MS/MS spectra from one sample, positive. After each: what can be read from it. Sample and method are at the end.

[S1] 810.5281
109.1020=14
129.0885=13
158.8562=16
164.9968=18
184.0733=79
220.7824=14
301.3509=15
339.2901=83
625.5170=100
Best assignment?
[M+H]+ of PS 38:5, C44H76NO10P (rule-based lipid annotation).
Fragment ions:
  339.2901 C21H39O3+
  109.1020 C8H13+

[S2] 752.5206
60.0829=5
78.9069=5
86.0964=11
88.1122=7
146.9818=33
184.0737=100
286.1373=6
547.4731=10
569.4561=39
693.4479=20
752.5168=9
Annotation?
Ion formula C40H76NNaO8P+; adduct and structure open. Class: Glycerophospholipids.
Fragment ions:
  752.5168 C40H76NNaO8P+ precursor
  693.4479 C37H67NaO8P+ (loss of C3H9N)
  547.4731 C35H63O4+
  146.9818 C2H5NaO4P+
  88.1122 C5H14N+
  86.0964 C5H12N+

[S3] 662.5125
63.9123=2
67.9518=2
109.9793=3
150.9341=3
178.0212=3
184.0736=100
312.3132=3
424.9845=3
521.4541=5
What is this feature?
ether phosphatidylcholine; PC O-28:1; C36H72NO7P; [M+H]+.
Fragment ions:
  184.0736 C5H15NO4P+

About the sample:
Species: Homo sapiens
Mass spectrometer: Thermo Q Exactive Orbitrap
Run details: extract: butanol-methanol (1:1); material: LNCaP AI cells; method: positive polarity, reversed-phase C18; strain: LNCaP AI; chromatography: Reversed phase; Acquity CSH C18 (100 x 2.1mm, 1.7um)
Project: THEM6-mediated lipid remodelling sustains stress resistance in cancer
